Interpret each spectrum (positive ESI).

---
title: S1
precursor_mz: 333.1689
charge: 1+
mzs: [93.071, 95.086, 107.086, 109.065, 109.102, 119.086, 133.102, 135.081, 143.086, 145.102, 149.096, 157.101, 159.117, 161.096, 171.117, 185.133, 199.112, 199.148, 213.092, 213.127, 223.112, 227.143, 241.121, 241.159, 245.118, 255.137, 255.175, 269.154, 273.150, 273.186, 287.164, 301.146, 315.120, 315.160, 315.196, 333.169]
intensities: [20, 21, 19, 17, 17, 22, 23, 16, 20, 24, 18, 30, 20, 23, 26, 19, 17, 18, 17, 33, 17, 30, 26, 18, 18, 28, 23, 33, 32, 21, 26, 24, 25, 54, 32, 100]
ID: Ion formula probably C19H25O5+. Confidence 0.90. Elutes at 13.7 min.
Peaks: 93.071 C7H9+; 95.086 C7H11+; 107.086 C8H11+; 109.065 C7H9O+; 109.102 C8H13+; 119.086 C9H11+; 133.102 C10H13+; 135.081 C9H11O+; 143.086 C11H11+; 145.102 C11H13+; 149.096 C10H13O+; 157.101 C12H13+; 159.117 C12H15+; 161.096 C11H13O+; 171.117 C13H15+; 185.133 C14H17+; 199.112 C14H15O+; 199.148 C15H19+; 213.092 C14H13O2+; 213.127 C15H17O+; 223.112 C16H15O+; 227.143 C16H19O+; 241.159 C17H21O+ (loss of C2H4O4); 245.118 C15H17O3+ (loss of C4H8O2); 255.137 C17H19O2+ (loss of C2H6O3); 255.175 C18H23O+ (loss of CH2O4); 269.154 C18H21O2+ (loss of CH2O2 + H2O); 273.150 C17H21O3+ (loss of C2H4O2); 287.164 C18H23O3+ (loss of CH2O2); 315.160 C19H23O4+ (loss of H2O); 333.169 C19H25O5+ (precursor)

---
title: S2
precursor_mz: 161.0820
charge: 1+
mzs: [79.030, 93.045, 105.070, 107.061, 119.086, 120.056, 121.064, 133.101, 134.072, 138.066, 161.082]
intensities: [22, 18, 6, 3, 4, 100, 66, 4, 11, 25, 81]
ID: Composition C8H9N4+; not identified further. Confidence 1.00. Elutes at 12.4 min.
Peaks: 79.030 C4H3N2+ (loss of C4H6N2); 93.045 C5H5N2+ (loss of C3H4N2); 120.056 C6H6N3+ (loss of C2H3N); 121.064 C6H7N3+•; 134.072 C7H8N3+ (loss of HCN); 161.082 C8H9N4+ (precursor)

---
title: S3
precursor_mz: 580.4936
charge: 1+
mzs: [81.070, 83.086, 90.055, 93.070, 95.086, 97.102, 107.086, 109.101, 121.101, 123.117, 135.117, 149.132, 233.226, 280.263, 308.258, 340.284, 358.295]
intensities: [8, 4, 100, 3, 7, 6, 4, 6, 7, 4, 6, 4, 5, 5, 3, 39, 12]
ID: Likely formula C35H65NO5 ([M+H]+, ion C35H66NO5+). Likely class: Carboxylic acids and derivatives. Confidence 0.99. Elutes at 12.8 min.
Chance of each structure for C35H65NO5 [M+H]+: COC(=O)CNC(=O)CC(CCCCCCCCCCCC(C)C)OC(=O)CCC=CCCCCCCCC(C)C 46%; something else 54%
Peaks: 81.070 C6H9+; 83.086 C6H11+; 90.055 C3H8NO2+; 95.086 C7H11+; 97.102 C7H13+; 109.101 C8H13+; 121.101 C9H13+; 135.117 C10H15+; 233.226 C17H29+; 280.263 C18H34NO+; 340.284 C20H38NO3+; 358.295 C20H40NO4+

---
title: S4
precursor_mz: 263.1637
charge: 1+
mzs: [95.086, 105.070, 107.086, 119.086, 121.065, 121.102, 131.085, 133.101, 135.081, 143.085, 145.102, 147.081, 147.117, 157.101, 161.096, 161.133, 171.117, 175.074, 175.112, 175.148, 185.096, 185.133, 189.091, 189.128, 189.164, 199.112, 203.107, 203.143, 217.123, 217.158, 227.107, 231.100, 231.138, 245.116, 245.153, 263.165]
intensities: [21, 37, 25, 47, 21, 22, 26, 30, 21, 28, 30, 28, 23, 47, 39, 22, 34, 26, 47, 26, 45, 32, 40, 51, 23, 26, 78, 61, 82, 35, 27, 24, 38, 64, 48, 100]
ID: Composition C16H23O3+; not identified further. Confidence 1.00. Elutes at 13.4 min.
Peaks: 95.086 C7H11+; 105.070 C8H9+; 107.086 C8H11+; 119.086 C9H11+; 121.065 C8H9O+; 121.102 C9H13+; 131.085 C10H11+; 133.101 C10H13+; 135.081 C9H11O+; 143.085 C11H11+; 145.102 C11H13+; 147.081 C10H11O+; 147.117 C11H15+; 157.101 C12H13+; 161.096 C11H13O+; 161.133 C12H17+; 171.117 C13H15+ (loss of C3H8O3); 175.074 C11H11O2+ (loss of C5H12O); 175.112 C12H15O+ (loss of C4H8O2); 175.148 C13H19+ (loss of C3H4O3); 185.096 C13H13O+ (loss of C3H10O2); 185.133 C14H17+ (loss of C2H6O3); 189.091 C12H13O2+ (loss of C4H10O); 189.128 C13H17O+ (loss of C3H6O2); 189.164 C14H21+ (loss of C2H2O3); 199.112 C14H15O+ (loss of C2H8O2); 203.107 C13H15O2+ (loss of C3H8O); 203.143 C14H19O+ (loss of C2H4O2); 217.123 C14H17O2+ (loss of C2H6O); 217.158 C15H21O+ (loss of CH2O2); 231.138 C15H19O2+ (loss of CH4O); 245.153 C16H21O2+ (loss of H2O); 263.165 C16H23O3+ (precursor)

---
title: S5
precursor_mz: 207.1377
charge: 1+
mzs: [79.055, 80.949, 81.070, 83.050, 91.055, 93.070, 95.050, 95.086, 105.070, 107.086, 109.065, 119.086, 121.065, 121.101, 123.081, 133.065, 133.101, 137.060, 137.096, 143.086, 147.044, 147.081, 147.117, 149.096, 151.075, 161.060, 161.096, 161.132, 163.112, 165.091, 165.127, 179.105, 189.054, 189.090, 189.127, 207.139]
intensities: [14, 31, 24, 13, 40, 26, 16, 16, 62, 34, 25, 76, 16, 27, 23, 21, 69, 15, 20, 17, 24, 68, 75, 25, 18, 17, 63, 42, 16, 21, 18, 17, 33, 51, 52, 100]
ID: Composition C13H19O2+; not identified further. Confidence 1.00. Elutes at 13.8 min.
Peaks: 79.055 C6H7+; 81.070 C6H9+; 83.050 C5H7O+; 91.055 C7H7+; 93.070 C7H9+; 95.050 C6H7O+; 95.086 C7H11+; 105.070 C8H9+; 107.086 C8H11+; 109.065 C7H9O+ (loss of C6H10O); 119.086 C9H11+ (loss of C4H8O2); 121.065 C8H9O+ (loss of C5H10O); 121.101 C9H13+ (loss of C4H6O2); 123.081 C8H11O+ (loss of C5H8O); 133.065 C9H9O+ (loss of C4H10O); 133.101 C10H13+ (loss of C3H6O2); 137.060 C8H9O2+ (loss of C5H10); 137.096 C9H13O+ (loss of C4H6O); 143.086 C11H11+ (loss of C2H8O2); 147.081 C10H11O+ (loss of C3H8O); 147.117 C11H15+ (loss of C2H4O2); 149.096 C10H13O+ (loss of C3H6O); 151.075 C9H11O2+ (loss of C4H8); 161.096 C11H13O+ (loss of C2H6O); 161.132 C12H17+ (loss of CH2O2); 163.112 C11H15O+ (loss of C2H4O); 165.091 C10H13O2+ (loss of C3H6); 165.127 C11H17O+ (loss of C2H2O); 189.127 C13H17O+ (loss of H2O); 207.139 C13H19O2+ (precursor)

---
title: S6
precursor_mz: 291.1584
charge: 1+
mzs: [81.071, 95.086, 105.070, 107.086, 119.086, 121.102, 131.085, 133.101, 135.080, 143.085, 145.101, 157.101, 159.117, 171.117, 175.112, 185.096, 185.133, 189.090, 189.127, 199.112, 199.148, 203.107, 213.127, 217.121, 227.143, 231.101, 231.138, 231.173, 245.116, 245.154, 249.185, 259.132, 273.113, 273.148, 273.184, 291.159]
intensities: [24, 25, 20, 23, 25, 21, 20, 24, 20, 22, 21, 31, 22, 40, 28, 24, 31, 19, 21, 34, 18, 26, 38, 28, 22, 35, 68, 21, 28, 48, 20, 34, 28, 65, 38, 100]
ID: Composition C17H23O4+; not identified further. Confidence 1.00. Elutes at 14.1 min.
Peaks: 81.071 C6H9+; 95.086 C7H11+; 105.070 C8H9+; 107.086 C8H11+; 119.086 C9H11+; 121.102 C9H13+; 131.085 C10H11+; 133.101 C10H13+; 135.080 C9H11O+; 143.085 C11H11+; 145.101 C11H13+; 157.101 C12H13+; 159.117 C12H15+; 171.117 C13H15+; 175.112 C12H15O+; 185.096 C13H13O+; 185.133 C14H17+; 189.090 C12H13O2+; 189.127 C13H17O+; 199.112 C14H15O+ (loss of C3H8O3); 199.148 C15H19+ (loss of C2H4O4); 203.107 C13H15O2+ (loss of C4H8O2); 213.127 C15H17O+ (loss of C2H6O3); 217.121 C14H17O2+ (loss of C3H6O2); 227.143 C16H19O+ (loss of CH2O2 + H2O); 231.101 C14H15O3+ (loss of C3H8O); 231.138 C15H19O2+ (loss of C2H4O2); 245.154 C16H21O2+ (loss of CH2O2); 259.132 C16H19O3+ (loss of CH4O); 273.148 C17H21O3+ (loss of H2O); 291.159 C17H23O4+ (precursor)

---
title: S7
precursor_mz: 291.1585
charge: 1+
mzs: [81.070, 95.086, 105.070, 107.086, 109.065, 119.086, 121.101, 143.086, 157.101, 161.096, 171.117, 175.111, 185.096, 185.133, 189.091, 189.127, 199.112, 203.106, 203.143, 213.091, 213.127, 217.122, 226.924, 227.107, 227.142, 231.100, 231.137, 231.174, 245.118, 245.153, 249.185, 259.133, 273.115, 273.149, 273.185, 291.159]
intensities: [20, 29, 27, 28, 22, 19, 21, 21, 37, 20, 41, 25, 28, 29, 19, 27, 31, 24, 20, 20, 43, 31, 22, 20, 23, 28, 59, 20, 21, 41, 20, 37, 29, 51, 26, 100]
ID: Composition C17H23O4+; not identified further. Confidence 0.97. Elutes at 13.5 min.
Peaks: 81.070 C6H9+; 95.086 C7H11+; 105.070 C8H9+; 107.086 C8H11+; 109.065 C7H9O+; 119.086 C9H11+; 121.101 C9H13+; 143.086 C11H11+; 157.101 C12H13+; 161.096 C11H13O+; 171.117 C13H15+; 175.111 C12H15O+; 185.096 C13H13O+; 185.133 C14H17+; 189.091 C12H13O2+; 189.127 C13H17O+; 199.112 C14H15O+ (loss of C3H8O3); 203.106 C13H15O2+ (loss of C4H8O2); 203.143 C14H19O+ (loss of C3H4O3); 213.091 C14H13O2+ (loss of C3H10O2); 213.127 C15H17O+ (loss of C2H6O3); 217.122 C14H17O2+ (loss of C3H6O2); 227.107 C15H15O2+ (loss of C2H8O2); 227.142 C16H19O+ (loss of CH2O2 + H2O); 231.137 C15H19O2+ (loss of C2H4O2); 245.118 C15H17O3+ (loss of C2H6O); 245.153 C16H21O2+ (loss of CH2O2); 259.133 C16H19O3+ (loss of CH4O); 273.149 C17H21O3+ (loss of H2O); 291.159 C17H23O4+ (precursor)

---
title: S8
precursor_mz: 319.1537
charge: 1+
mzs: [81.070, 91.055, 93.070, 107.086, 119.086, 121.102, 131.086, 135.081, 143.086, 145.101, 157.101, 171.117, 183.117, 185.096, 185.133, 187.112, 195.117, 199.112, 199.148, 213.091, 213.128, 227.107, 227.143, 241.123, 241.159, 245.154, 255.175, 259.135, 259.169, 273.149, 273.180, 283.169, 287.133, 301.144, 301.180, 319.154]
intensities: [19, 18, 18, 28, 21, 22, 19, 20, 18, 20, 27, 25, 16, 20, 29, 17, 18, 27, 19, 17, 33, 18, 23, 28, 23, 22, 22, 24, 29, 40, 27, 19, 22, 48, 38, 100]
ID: Composition C18H23O5+; not identified further. Confidence 1.00. Elutes at 14.9 min.
Peaks: 81.070 C6H9+; 91.055 C7H7+; 93.070 C7H9+; 107.086 C8H11+; 119.086 C9H11+; 121.102 C9H13+; 131.086 C10H11+; 135.081 C9H11O+; 143.086 C11H11+; 145.101 C11H13+; 157.101 C12H13+; 171.117 C13H15+; 183.117 C14H15+; 185.096 C13H13O+; 185.133 C14H17+; 187.112 C13H15O+; 195.117 C15H15+; 199.112 C14H15O+; 199.148 C15H19+; 213.091 C14H13O2+; 213.128 C15H17O+; 227.107 C15H15O2+ (loss of C3H8O3); 227.143 C16H19O+ (loss of C2H4O4); 241.123 C16H17O2+ (loss of C2H6O3); 241.159 C17H21O+ (loss of CH2O4); 245.154 C16H21O2+ (loss of C2H2O3); 273.149 C17H21O3+ (loss of CH2O2); 301.144 C18H21O4+ (loss of H2O); 319.154 C18H23O5+ (precursor)

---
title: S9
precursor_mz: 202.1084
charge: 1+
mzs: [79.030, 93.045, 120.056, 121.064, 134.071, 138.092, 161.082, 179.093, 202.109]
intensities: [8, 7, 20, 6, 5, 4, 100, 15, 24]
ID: Composition C10H12N5+; not identified further. Confidence 1.00. Elutes at 12.4 min.
Peaks: 79.030 C4H3N2+; 93.045 C5H5N2+; 120.056 C6H6N3+ (loss of C4H6N2); 134.071 C7H8N3+ (loss of C3H4N2); 161.082 C8H9N4+ (loss of C2H3N); 202.109 C10H12N5+ (precursor)

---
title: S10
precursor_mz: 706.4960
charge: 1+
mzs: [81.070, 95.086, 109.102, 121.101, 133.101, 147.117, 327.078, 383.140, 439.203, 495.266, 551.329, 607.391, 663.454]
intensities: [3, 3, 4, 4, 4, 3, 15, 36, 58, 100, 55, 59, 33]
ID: No confident match or formula. Elutes at 12.1 min.

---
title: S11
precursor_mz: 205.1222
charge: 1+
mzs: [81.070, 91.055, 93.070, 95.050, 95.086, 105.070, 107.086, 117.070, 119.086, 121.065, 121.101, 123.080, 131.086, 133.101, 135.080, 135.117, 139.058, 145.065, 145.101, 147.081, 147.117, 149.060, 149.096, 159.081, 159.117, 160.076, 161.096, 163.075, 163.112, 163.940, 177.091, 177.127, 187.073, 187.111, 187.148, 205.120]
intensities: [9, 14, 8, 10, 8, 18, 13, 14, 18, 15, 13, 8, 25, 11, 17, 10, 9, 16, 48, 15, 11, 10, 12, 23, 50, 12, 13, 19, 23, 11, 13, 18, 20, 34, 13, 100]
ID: Unassigned. Elutes at 14.1 min.

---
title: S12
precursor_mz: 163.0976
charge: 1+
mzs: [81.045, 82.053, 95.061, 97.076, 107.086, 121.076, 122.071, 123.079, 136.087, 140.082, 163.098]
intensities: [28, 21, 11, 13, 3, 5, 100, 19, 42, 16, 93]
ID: Composition C8H11N4+; not identified further. Confidence 1.00. Elutes at 12.7 min.
Peaks: 81.045 C4H5N2+ (loss of C4H6N2); 95.061 C5H7N2+ (loss of C3H4N2); 97.076 C5H9N2+ (loss of C3H2N2); 121.076 C7H9N2+ (loss of CH2N2); 122.071 C6H8N3+ (loss of C2H3N); 123.079 C6H9N3+•; 136.087 C7H10N3+ (loss of HCN); 163.098 C8H11N4+ (precursor)

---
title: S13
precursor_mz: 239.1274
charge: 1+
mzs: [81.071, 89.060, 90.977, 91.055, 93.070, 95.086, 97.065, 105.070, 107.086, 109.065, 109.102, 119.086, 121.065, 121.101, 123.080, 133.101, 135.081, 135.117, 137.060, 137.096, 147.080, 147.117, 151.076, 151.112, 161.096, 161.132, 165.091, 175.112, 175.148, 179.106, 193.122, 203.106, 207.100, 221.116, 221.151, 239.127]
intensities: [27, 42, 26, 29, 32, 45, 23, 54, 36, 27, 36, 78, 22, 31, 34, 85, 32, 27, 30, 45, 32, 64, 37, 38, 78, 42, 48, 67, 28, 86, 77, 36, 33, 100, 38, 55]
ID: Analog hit: artemisinin | CC1CCC2C(C)C(=O)OC3OC4(C)CCC1C32OO4 | [M+H-H2O]+ | delta -26.0157 | -C2H2. That gives C13H19O4+. The formula is firmer than the structure. Elutes at 14.3 min.
Peaks: 81.071 C6H9+; 91.055 C7H7+; 93.070 C7H9+; 95.086 C7H11+; 97.065 C6H9O+; 105.070 C8H9+; 107.086 C8H11+; 109.065 C7H9O+; 119.086 C9H11+; 121.065 C8H9O+; 121.101 C9H13+; 123.080 C8H11O+; 133.101 C10H13+; 135.081 C9H11O+; 137.096 C9H13O+; 147.080 C10H11O+ (loss of C3H8O3); 147.117 C11H15+ (loss of C2H4O4); 151.076 C9H11O2+ (loss of C4H8O2); 151.112 C10H15O+ (loss of C3H4O3); 161.096 C11H13O+ (loss of C2H6O3); 165.091 C10H13O2+ (loss of C3H6O2); 175.112 C12H15O+ (loss of CH2O2 + H2O); 179.106 C11H15O2+ (loss of C2H4O2); 193.122 C12H17O2+ (loss of CH2O2); 203.106 C13H15O2+ (loss of 2 H2O); 221.116 C13H17O3+ (loss of H2O); 239.127 C13H19O4+ (precursor)

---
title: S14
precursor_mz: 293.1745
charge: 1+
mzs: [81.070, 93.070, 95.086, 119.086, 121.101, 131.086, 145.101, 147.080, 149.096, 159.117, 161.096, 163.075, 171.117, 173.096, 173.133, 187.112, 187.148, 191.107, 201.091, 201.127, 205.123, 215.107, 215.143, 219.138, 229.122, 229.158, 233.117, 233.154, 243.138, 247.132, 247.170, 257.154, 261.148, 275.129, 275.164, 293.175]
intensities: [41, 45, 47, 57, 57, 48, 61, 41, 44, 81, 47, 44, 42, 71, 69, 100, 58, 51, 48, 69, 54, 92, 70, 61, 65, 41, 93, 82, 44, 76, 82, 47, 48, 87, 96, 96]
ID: Level 3: related to the [M+H]+ ion of parthenolide, C=C1C(=O)OC2C1CCC(C)=CCCC1(C)OC21, with +C2H4O (+44.0262 Da). Ion C17H25O4+, neutral C17H24O4. The formula is firmer than the structure. Elutes at 14.7 min.
Peaks: 81.070 C6H9+; 93.070 C7H9+; 95.086 C7H11+; 119.086 C9H11+; 121.101 C9H13+; 131.086 C10H11+; 145.101 C11H13+; 147.080 C10H11O+; 149.096 C10H13O+; 159.117 C12H15+; 161.096 C11H13O+; 171.117 C13H15+; 173.096 C12H13O+; 187.112 C13H15O+; 187.148 C14H19+; 191.107 C12H15O2+; 201.127 C14H17O+ (loss of C3H8O3); 205.123 C13H17O2+ (loss of C4H8O2); 215.107 C14H15O2+ (loss of C3H10O2); 215.143 C15H19O+ (loss of C2H6O3); 219.138 C14H19O2+ (loss of C3H6O2); 229.158 C16H21O+ (loss of CH2O2 + H2O); 233.117 C14H17O3+ (loss of C3H8O); 233.154 C15H21O2+ (loss of C2H4O2); 247.132 C15H19O3+ (loss of C2H6O); 247.170 C16H23O2+ (loss of CH2O2); 257.154 C17H21O2+ (loss of 2 H2O); 275.164 C17H23O3+ (loss of H2O); 293.175 C17H25O4+ (precursor)

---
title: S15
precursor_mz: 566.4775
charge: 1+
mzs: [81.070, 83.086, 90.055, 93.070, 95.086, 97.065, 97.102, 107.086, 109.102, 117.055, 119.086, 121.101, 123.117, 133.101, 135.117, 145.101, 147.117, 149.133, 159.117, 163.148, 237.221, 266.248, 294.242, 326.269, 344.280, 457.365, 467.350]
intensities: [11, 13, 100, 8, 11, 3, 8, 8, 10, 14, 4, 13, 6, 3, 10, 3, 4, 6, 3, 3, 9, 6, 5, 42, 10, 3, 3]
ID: Likely formula C34H63NO5 ([M+H]+, ion C34H64NO5+). Likely class: Carboxylic acids and derivatives. Confidence 0.97. Elutes at 12.2 min.
Chance of each structure for C34H63NO5 [M+H]+: COC(=O)CNC(=O)CC(CCCCCCCCCCC(C)C)OC(=O)CCC=CCCCCCCCC(C)C (in silico) 14%; something else 86%
Peaks: 81.070 C6H9+; 83.086 C6H11+; 90.055 C3H8NO2+; 93.070 C7H9+; 95.086 C7H11+; 97.102 C7H13+; 107.086 C8H11+; 109.102 C8H13+; 117.055 C5H9O3+; 121.101 C9H13+; 123.117 C9H15+; 135.117 C10H15+; 149.133 C11H17+; 237.221 C16H29O+; 266.248 C17H32NO+; 294.242 C18H32NO2+; 326.269 C19H36NO3+; 344.280 C19H38NO4+

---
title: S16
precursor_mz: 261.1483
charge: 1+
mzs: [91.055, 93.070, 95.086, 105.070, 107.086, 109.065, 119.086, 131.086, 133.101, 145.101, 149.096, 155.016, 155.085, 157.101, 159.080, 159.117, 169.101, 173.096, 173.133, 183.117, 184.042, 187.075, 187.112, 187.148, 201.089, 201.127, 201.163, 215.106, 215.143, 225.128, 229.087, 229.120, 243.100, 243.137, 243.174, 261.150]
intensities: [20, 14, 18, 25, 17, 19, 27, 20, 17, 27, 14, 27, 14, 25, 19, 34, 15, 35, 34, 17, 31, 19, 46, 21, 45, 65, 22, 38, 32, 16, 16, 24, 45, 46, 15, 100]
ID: Composition C16H21O3+; not identified further. Confidence 1.00. Elutes at 13.7 min.
Peaks: 91.055 C7H7+; 93.070 C7H9+; 95.086 C7H11+; 105.070 C8H9+; 107.086 C8H11+; 109.065 C7H9O+; 119.086 C9H11+; 131.086 C10H11+; 133.101 C10H13+; 145.101 C11H13+; 149.096 C10H13O+; 155.085 C12H11+; 157.101 C12H13+; 159.080 C11H11O+; 159.117 C12H15+; 169.101 C13H13+ (loss of C3H8O3); 173.096 C12H13O+ (loss of C4H8O2); 173.133 C13H17+ (loss of C3H4O3); 183.117 C14H15+ (loss of C2H6O3); 187.075 C12H11O2+ (loss of C4H10O); 187.112 C13H15O+ (loss of C3H6O2); 187.148 C14H19+ (loss of C2H2O3); 201.127 C14H17O+ (loss of C2H4O2); 215.106 C14H15O2+ (loss of C2H6O); 215.143 C15H19O+ (loss of CH2O2); 225.128 C16H17O+ (loss of 2 H2O); 243.137 C16H19O2+ (loss of H2O); 261.150 C16H21O3+ (precursor)

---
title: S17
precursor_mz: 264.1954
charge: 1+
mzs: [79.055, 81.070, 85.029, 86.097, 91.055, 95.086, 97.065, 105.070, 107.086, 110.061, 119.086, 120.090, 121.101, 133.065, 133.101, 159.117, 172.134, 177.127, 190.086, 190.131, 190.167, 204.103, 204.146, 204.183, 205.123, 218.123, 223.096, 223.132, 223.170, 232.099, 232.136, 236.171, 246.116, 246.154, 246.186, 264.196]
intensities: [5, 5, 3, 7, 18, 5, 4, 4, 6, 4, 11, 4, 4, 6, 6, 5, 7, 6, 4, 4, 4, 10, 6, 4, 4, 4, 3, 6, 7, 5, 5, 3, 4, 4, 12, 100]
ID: Composition C16H26NO2+; not identified further. Confidence 0.97. Elutes at 13.1 min.
Peaks: 79.055 C6H7+; 81.070 C6H9+; 85.029 C4H5O2+; 86.097 C5H12N+; 91.055 C7H7+; 95.086 C7H11+; 97.065 C6H9O+; 105.070 C8H9+; 107.086 C8H11+; 110.061 C6H8NO+; 119.086 C9H11+; 121.101 C9H13+; 133.065 C9H9O+; 133.101 C10H13+; 159.117 C12H15+; 172.134 C9H18NO2+ (loss of C7H8); 177.127 C12H17O+ (loss of C4H9NO); 205.123 C13H17O2+ (loss of C3H9N); 223.170 C14H23O2+ (loss of C2H3N); 246.186 C16H24NO+ (loss of H2O); 264.196 C16H26NO2+ (precursor)

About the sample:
Source given for the study: environmental samples
Acquired on: Q Exactive
Preparation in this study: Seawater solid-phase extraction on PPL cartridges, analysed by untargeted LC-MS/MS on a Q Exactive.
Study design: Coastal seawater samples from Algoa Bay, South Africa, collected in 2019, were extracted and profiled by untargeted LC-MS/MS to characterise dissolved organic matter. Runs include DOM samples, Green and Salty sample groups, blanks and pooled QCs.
Extract: PPL solid-phase extraction
Material: coastal sea water DOM
Title: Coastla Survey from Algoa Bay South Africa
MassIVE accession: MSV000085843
